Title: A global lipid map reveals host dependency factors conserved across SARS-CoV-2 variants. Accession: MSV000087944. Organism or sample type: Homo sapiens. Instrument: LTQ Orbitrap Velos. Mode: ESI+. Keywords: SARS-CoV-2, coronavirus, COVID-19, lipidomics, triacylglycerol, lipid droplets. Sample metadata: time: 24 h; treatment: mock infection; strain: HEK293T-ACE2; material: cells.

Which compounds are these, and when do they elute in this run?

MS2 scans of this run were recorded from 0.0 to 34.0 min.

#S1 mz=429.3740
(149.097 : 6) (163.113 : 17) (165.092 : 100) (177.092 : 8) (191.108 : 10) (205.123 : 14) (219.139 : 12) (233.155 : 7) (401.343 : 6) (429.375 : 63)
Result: Composition C29H49O2+; not identified further. Likely class: Prenol lipids. Eluted at 16.2 min.
Peaks: 149.097 C10H13O+; 163.113 C11H15O+; 165.092 C10H13O2+; 177.092 C11H13O2+; 191.108 C12H15O2+; 205.123 C13H17O2+; 219.139 C14H19O2+; 233.155 C15H21O2+; 401.343 C27H45O2+ (loss of C2H4); 429.375 C29H49O2+ precursor

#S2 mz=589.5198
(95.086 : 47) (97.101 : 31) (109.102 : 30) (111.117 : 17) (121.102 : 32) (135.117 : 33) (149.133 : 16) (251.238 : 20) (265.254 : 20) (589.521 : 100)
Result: Likely formula C38H70O5 ([M+H-H2O]+, ion C38H69O4+). Eluted at 20.5 min.
Peaks: 95.086 C7H11+; 97.101 C7H13+; 109.102 C8H13+; 111.117 C8H15+; 121.102 C9H13+; 135.117 C10H15+; 149.133 C11H17+; 251.238 C17H31O+; 265.254 C18H33O+; 589.521 C38H69O4+ precursor

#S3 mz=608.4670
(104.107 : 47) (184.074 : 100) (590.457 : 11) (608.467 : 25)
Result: Lipid: LPC 24:0 (C32H66NO7P, [M+H]+). Eluted at 16.3 min.
Peaks: 104.107 C5H14NO+; 184.074 C5H15NO4P+; 590.457 C32H65NO6P+ (loss of H2O); 608.467 C32H67NO7P+ precursor

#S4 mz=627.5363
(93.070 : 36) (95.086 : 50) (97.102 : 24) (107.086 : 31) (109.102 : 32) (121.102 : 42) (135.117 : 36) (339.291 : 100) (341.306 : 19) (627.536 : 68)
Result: Likely formula C41H72O5 ([M+H-H2O]+, ion C41H71O4+). Likely class: Glycerolipids. Eluted at 17.0 min.
Peaks: 93.070 C7H9+; 95.086 C7H11+; 97.102 C7H13+; 107.086 C8H11+; 109.102 C8H13+; 121.102 C9H13+; 135.117 C10H15+; 339.291 C21H39O3+; 341.306 C21H41O3+; 627.536 C41H71O4+ precursor

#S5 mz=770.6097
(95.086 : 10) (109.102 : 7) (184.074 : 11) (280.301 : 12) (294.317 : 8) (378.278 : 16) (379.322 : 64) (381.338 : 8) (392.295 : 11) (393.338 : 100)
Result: Likely formula C44H84NO7P ([M+H]+, ion C44H85NO7P+). Likely class: Glycerophospholipids. Eluted at 23.9 min.
Peaks: 95.086 C7H11+; 109.102 C8H13+; 184.074 C5H15NO4P+; 280.301 C19H38N+; 294.317 C20H40N+; 378.278 C19H41NO4P+; 379.322 C24H43O3+; 381.338 C24H45O3+; 393.338 C25H45O3+

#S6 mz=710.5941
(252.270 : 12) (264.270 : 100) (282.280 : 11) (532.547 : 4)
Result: Likely formula C42H81NO8 ([M+H-H2O]+, ion C42H80NO7+). Likely class: Sphingolipids. Eluted at 21.4 min.
Peaks: 252.270 C17H34N+; 264.270 C18H34N+; 282.280 C18H36NO+

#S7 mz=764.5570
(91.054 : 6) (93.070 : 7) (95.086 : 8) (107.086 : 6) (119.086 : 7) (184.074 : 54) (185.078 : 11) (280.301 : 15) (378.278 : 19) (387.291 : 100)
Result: Lipid: PC O-36:6 (C44H78NO7P, [M+H]+). Eluted at 21.5 min.
Peaks: 91.054 C7H7+; 93.070 C7H9+; 95.086 C7H11+; 107.086 C8H11+; 119.086 C9H11+; 184.074 C5H15NO4P+; 280.301 C19H38N+; 378.278 C19H41NO4P+; 387.291 C25H39O3+

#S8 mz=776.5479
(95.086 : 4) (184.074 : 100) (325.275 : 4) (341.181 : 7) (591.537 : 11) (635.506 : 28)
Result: Likely formula C41H78NO10P ([M+H]+, ion C41H79NO10P+). Likely class: Glycerophospholipids. Eluted at 18.2 min.
Peaks: 184.074 C5H15NO4P+; 591.537 C38H71O4+

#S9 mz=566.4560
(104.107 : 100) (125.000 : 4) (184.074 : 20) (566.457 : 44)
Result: Composition C30H65NO6P+; not identified further. Eluted at 15.0 min.
Peaks: 104.107 C5H14NO+; 184.074 C5H15NO4P+; 566.457 C30H65NO6P+ precursor

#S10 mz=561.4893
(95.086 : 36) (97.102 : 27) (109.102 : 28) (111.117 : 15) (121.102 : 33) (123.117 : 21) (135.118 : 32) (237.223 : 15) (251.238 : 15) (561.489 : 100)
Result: Composition C36H65O4+; not identified further. Likely class: Glycerolipids. Eluted at 14.2 min.
Peaks: 95.086 C7H11+; 97.102 C7H13+; 109.102 C8H13+; 111.117 C8H15+; 121.102 C9H13+; 123.117 C9H15+; 135.118 C10H15+; 237.223 C16H29O+; 251.238 C17H31O+; 561.489 C36H65O4+ precursor

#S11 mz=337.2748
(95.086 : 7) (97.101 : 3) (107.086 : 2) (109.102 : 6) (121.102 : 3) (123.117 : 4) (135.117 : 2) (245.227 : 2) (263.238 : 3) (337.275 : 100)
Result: Composition C21H37O3+; not identified further. Eluted at 14.5 min.
Peaks: 95.086 C7H11+; 97.101 C7H13+; 107.086 C8H11+; 109.102 C8H13+; 121.102 C9H13+; 123.117 C9H15+; 135.117 C10H15+; 245.227 C18H29+ (loss of C3H8O3); 263.238 C18H31O+ (loss of C3H6O2); 337.275 C21H37O3+ precursor

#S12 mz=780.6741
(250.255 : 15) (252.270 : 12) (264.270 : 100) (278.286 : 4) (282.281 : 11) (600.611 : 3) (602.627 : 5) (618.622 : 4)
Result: Likely formula C47H91NO8 ([M+H-H2O]+, ion C47H90NO7+). Likely class: Sphingolipids. Eluted at 24.2 min.
Peaks: 250.255 C17H32N+; 252.270 C17H34N+; 264.270 C18H34N+; 282.281 C18H36NO+; 602.627 C41H80NO+

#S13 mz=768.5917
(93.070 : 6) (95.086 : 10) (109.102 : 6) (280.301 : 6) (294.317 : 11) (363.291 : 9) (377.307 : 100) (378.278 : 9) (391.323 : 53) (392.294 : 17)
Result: Composition C44H83NO7P+; not identified further. Likely class: Glycerophospholipids. Eluted at 23.3 min.
Peaks: 93.070 C7H9+; 95.086 C7H11+; 109.102 C8H13+; 280.301 C19H38N+; 294.317 C20H40N+; 363.291 C23H39O3+; 377.307 C24H41O3+; 378.278 C19H41NO4P+; 391.323 C25H43O3+; 392.294 C20H43NO4P+

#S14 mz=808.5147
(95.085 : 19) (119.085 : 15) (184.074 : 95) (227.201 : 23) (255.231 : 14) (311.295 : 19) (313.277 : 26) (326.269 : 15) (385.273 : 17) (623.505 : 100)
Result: Lipid: PS 38:6 (C44H74NO10P, [M+H]+). Eluted at 15.0 min.
Peaks: 95.085 C7H11+; 119.085 C9H11+; 227.201 C14H27O2+; 311.295 C20H39O2+; 313.277 C22H35N+•; 385.273 C18H42O6P+

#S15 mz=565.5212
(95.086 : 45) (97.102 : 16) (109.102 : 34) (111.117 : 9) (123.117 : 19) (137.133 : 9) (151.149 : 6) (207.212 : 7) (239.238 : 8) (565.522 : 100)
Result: Composition C36H69O4+; not identified further. Eluted at 17.4 min.
Peaks: 95.086 C7H11+; 97.102 C7H13+; 109.102 C8H13+; 111.117 C8H15+; 123.117 C9H15+; 137.133 C10H17+; 151.149 C11H19+; 207.212 C15H27+; 239.238 C16H31O+; 565.522 C36H69O4+ precursor

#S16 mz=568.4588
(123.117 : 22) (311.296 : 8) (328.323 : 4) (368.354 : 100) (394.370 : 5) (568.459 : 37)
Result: Best ion formula, uncertain: C33H62NO6+. Eluted at 13.9 min.
Peaks: 123.117 C9H15+; 311.296 C20H39O2+; 328.323 C20H42NO2+; 368.354 C23H46NO2+; 394.370 C25H48NO2+; 568.459 C33H62NO6+ precursor

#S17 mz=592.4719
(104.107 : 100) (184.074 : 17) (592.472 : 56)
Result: Lipid LPC O-24:1 (C32H66NO6P, [M+H]+); chains and positions are not fixed. Eluted at 15.0 min.
Peaks: 104.107 C5H14NO+; 184.074 C5H15NO4P+; 592.472 C32H67NO6P+ precursor

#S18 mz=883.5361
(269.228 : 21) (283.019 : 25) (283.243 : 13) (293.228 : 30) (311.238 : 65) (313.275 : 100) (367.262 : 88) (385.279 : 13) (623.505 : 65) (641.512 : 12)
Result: Lipid PI 38:6 (C47H79O13P, [M+H]+); chains and positions are not fixed. Eluted at 14.8 min.
Peaks: 269.228 C20H29+; 283.243 C21H31+; 293.228 C22H29+; 311.238 C22H31O+; 313.275 C19H37O3+; 367.262 C18H40O5P+

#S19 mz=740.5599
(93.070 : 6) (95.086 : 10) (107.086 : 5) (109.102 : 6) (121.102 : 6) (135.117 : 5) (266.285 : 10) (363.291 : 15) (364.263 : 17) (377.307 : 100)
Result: Composition C42H79NO7P+; not identified further. Likely class: Glycerophospholipids. Eluted at 22.2 min.
Peaks: 93.070 C7H9+; 95.086 C7H11+; 107.086 C8H11+; 109.102 C8H13+; 121.102 C9H13+; 135.117 C10H15+; 266.285 C18H36N+; 363.291 C23H39O3+; 364.263 C18H39NO4P+; 377.307 C24H41O3+

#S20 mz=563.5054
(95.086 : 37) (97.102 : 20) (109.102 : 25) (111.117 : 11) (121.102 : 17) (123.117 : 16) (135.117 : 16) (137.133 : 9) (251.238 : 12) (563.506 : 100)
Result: Composition C36H67O4+; not identified further. Likely class: Glycerolipids. Eluted at 16.0 min.
Peaks: 95.086 C7H11+; 97.102 C7H13+; 109.102 C8H13+; 111.117 C8H15+; 121.102 C9H13+; 123.117 C9H15+; 135.117 C10H15+; 137.133 C10H17+; 251.238 C17H31O+; 563.506 C36H67O4+ precursor

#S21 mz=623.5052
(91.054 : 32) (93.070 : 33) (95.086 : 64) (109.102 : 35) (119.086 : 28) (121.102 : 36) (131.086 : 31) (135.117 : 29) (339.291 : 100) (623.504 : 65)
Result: Likely formula C41H68O5 ([M+H-H2O]+, ion C41H67O4+). Eluted at 14.1 min.
Peaks: 91.054 C7H7+; 93.070 C7H9+; 95.086 C7H11+; 109.102 C8H13+; 119.086 C9H11+; 121.102 C9H13+; 131.086 C10H11+; 135.117 C10H15+; 339.291 C21H39O3+; 623.504 C41H67O4+ precursor

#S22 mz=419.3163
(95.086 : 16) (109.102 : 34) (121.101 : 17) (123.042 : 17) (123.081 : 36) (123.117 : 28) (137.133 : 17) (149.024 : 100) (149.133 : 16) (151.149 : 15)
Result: Composition C26H43O4+; not identified further. Eluted at 13.5 min.
Peaks: 95.086 C7H11+; 109.102 C8H13+; 121.101 C9H13+; 123.081 C8H11O+; 123.117 C9H15+; 137.133 C10H17+; 149.024 C8H5O3+; 149.133 C11H17+; 151.149 C11H19+

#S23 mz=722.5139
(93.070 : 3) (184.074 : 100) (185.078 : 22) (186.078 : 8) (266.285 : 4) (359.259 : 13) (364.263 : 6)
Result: Composition C41H73NO7P+; not identified further. Likely class: Glycerophospholipids. Eluted at 19.4 min.
Peaks: 184.074 C5H15NO4P+; 266.285 C18H36N+; 359.259 C23H35O3+; 364.263 C18H39NO4P+

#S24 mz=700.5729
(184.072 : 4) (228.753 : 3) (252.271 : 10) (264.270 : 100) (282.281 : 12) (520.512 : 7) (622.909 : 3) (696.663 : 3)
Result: Level 3: HexCer 18:1;O2/16:0 | C40H77NO8 | [M+H]+. Eluted at 19.4 min.
Peaks: 264.270 C18H34N+; 282.281 C18H36NO+; 520.512 C34H66NO2+

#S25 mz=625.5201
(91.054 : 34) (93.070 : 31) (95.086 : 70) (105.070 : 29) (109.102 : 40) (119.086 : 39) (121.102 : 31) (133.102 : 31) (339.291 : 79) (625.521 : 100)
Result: Composition C41H69O4+; not identified further. Likely class: Glycerolipids. Eluted at 19.7 min.
Peaks: 91.054 C7H7+; 93.070 C7H9+; 95.086 C7H11+; 105.070 C8H9+; 109.102 C8H13+; 119.086 C9H11+; 121.102 C9H13+; 133.102 C10H13+; 339.291 C21H39O3+; 625.521 C41H69O4+ precursor

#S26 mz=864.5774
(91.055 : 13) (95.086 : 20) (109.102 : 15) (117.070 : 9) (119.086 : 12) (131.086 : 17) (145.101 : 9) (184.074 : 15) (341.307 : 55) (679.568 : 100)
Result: Fragments are those of a phosphatidylserine. Mass fits PS 42:6, C48H82NO10P, as [M+H]+. Only the total of carbons and double bonds is known. Eluted at 18.4 min.
Peaks: 91.055 C7H7+; 95.086 C7H11+; 109.102 C8H13+; 117.070 C9H9+; 119.086 C9H11+; 131.086 C10H11+; 145.101 C11H13+; 341.307 C21H41O3+

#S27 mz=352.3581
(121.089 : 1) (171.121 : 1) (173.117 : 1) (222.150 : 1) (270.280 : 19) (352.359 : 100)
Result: Composition C23H46NO+; not identified further. Eluted at 13.7 min.
Peaks: 270.280 C17H36NO+ (loss of C6H10); 352.359 C23H46NO+ precursor

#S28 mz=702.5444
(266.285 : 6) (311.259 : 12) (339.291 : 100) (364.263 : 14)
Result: Composition C39H77NO7P+; not identified further. Likely class: Glycerophospholipids. Eluted at 22.1 min.
Peaks: 266.285 C18H36N+; 311.259 C19H35O3+; 339.291 C21H39O3+; 364.263 C18H39NO4P+

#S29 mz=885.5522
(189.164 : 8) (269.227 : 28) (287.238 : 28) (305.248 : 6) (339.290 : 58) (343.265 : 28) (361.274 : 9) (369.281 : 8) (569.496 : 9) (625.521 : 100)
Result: Likely formula C47H81O13P ([M+H]+, ion C47H82O13P+). Likely class: Glycerophospholipids. Eluted at 15.4 min.
Peaks: 189.164 C14H21+; 269.227 C20H29+; 287.238 C20H31O+; 305.248 C20H33O2+; 339.290 C21H39O3+; 343.265 C23H35O2+; 361.274 C23H37O3+; 369.281 C25H37O2+; 569.496 C38H65O3+

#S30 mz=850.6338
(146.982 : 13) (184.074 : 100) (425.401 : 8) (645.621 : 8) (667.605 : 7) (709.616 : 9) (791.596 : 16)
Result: Composition C49H89NO8P+; not identified further. Likely class: Glycerophospholipids. Eluted at 24.1 min.
Peaks: 184.074 C5H15NO4P+; 425.401 C27H53O3+; 645.621 C43H81O3+; 667.605 C45H79O3+; 709.616 C47H81O4+; 791.596 C47H84O7P+ (loss of C2H5NO)

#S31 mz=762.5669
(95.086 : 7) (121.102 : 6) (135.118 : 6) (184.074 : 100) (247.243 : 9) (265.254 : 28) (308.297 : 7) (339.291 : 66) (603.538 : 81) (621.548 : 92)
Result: Composition C41H81NO9P+; not identified further. Likely class: Glycerophospholipids. Eluted at 16.2 min.
Peaks: 95.086 C7H11+; 121.102 C9H13+; 135.118 C10H15+; 184.074 C5H15NO4P+; 247.243 C18H31+; 265.254 C18H33O+; 308.297 C20H38NO+; 339.291 C21H39O3+; 603.538 C39H71O4+; 621.548 C39H73O5+

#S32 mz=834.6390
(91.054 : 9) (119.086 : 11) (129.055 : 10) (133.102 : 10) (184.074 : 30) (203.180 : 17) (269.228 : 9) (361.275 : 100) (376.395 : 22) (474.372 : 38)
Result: Composition C49H89NO7P+; not identified further. Likely class: Glycerophospholipids. Eluted at 24.2 min.
Peaks: 91.054 C7H7+; 119.086 C9H11+; 129.055 C6H9O3+; 133.102 C10H13+; 184.074 C5H15NO4P+; 203.180 C15H23+; 269.228 C20H29+; 361.275 C23H37O3+; 376.395 C26H50N+; 474.372 C26H53NO4P+

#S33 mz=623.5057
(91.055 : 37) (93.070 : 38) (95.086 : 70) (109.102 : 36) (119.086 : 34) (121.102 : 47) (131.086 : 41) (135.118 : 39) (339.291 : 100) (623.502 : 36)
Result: Composition C41H67O4+; not identified further. Likely class: Glycerolipids. Eluted at 18.4 min.
Peaks: 91.055 C7H7+; 93.070 C7H9+; 95.086 C7H11+; 109.102 C8H13+; 119.086 C9H11+; 121.102 C9H13+; 131.086 C10H11+; 135.118 C10H15+; 339.291 C21H39O3+; 623.502 C41H67O4+ precursor
